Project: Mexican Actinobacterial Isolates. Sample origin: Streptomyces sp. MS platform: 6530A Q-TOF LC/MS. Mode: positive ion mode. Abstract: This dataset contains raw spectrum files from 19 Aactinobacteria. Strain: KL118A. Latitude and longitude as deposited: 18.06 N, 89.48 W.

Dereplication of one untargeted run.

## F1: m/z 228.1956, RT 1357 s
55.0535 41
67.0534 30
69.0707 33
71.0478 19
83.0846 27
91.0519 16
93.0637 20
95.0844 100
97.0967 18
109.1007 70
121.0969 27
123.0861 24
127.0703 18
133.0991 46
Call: Composition C13H26NO2+; not identified further. Estimated probability 0.98.
Peak assignments: 55.0535 C4H7+; 67.0534 C5H7+; 69.0707 C5H9+; 71.0478 C4H7O+; 83.0846 C6H11+; 91.0519 C7H7+; 95.0844 C7H11+; 109.1007 C8H13+; 133.0991 C10H13+

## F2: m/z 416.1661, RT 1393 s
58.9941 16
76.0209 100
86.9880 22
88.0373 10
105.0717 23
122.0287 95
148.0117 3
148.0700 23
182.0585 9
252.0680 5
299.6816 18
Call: Not annotated.

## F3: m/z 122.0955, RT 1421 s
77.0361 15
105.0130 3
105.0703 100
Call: Composition C8H12N+; not identified further. Estimated probability 1.00.
Peak assignments: 105.0703 C8H9+

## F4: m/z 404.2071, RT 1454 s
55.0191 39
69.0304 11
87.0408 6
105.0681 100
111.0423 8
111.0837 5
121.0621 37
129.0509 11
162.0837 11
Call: C22H30NO6+; most likely C22H26O6 as [M+NH4]+. No structure assigned. Estimated probability 0.93.
Ranked candidates for C22H26O6 [M+NH4]+: Cc1ccc(C2OC3COC(c4ccc(C)cc4)OC3C(C(O)CO)O2)cc1, p=44%; Cc1ccc(C2OCC(C(O)C(O)C3COC(c4ccc(C)cc4)O3)O2)cc1, p=9%; Cc1ccccc1C1OC2COC(c3ccccc3C)OC2C(C(O)CO)O1, p=4%; Cc1ccc(C2OCC(C3OC(c4ccc(C)cc4)OC3C(O)CO)O2)cc1, p=3%; not listed, p=40%
Peak assignments: 55.0191 C3H3O+; 105.0681 C8H9+; 111.0423 C6H7O2+; 121.0621 C8H9O+

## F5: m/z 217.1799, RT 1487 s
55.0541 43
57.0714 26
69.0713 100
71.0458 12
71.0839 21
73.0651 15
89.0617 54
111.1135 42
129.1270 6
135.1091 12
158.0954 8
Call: C12H25O3+; most likely C12H24O3 as [M+H]+. No structure assigned. Estimated probability 0.94.
Ranked candidates for C12H24O3 [M+H]+: CC(C)C(=O)OCC(C)(C)C(O)C(C)C, p=28%; (1-hydroxy-2,2,4-trimethylpentan-3-yl) 2-methylpropanoate, CC(C)C(=O)OC(C(C)C)C(C)(C)CO, p=7%; 3-hydroxy-2,4,4-trimethylpentyl 2-methylpropanoate, CC(C)C(=O)OCC(C)C(O)C(C)(C)C, p=3%; CC(C)C(=O)OC(C(C)CO)C(C)(C)C, p=3%; not listed, p=59%
Peak assignments: 55.0541 C4H7+; 57.0714 C4H9+; 69.0713 C5H9+; 71.0839 C5H11+; 73.0651 C4H9O+; 129.1270 C8H17O+

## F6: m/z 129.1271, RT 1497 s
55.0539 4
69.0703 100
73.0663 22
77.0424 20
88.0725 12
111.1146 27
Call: Composition C8H17O+; not identified further. Estimated probability 0.99.
Peak assignments: 69.0703 C5H9+; 111.1146 C8H15+

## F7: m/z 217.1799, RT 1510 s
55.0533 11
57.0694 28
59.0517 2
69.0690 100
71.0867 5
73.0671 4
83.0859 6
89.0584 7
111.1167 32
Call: C12H25O3+; most likely C12H24O3 as [M+H]+. No structure assigned. Estimated probability 0.95.
Ranked candidates for C12H24O3 [M+H]+: CC(C)C(=O)OCC(C)(C)C(O)C(C)C, p=28%; (1-hydroxy-2,2,4-trimethylpentan-3-yl) 2-methylpropanoate, CC(C)C(=O)OC(C(C)C)C(C)(C)CO, p=7%; 3-hydroxy-2,4,4-trimethylpentyl 2-methylpropanoate, CC(C)C(=O)OCC(C)C(O)C(C)(C)C, p=3%; CC(C)C(=O)OC(C(C)CO)C(C)(C)C, p=3%; not listed, p=59%
Peak assignments: 55.0533 C4H7+; 57.0694 C4H9+; 69.0690 C5H9+; 71.0867 C5H11+; 83.0859 C6H11+; 111.1167 C8H15+

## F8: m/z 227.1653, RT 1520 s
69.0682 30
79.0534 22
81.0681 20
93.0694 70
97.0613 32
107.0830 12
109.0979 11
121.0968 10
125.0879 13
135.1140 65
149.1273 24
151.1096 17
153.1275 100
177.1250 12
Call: Composition C13H23O3+; not identified further. Class: Fatty Acyls. Estimated probability 0.98.
Peak assignments: 69.0682 C5H9+; 79.0534 C6H7+; 81.0681 C6H9+; 93.0694 C7H9+; 107.0830 C8H11+; 135.1140 C10H15+; 151.1096 C10H15O+; 153.1275 C10H17O+; 177.1250 C12H17O+
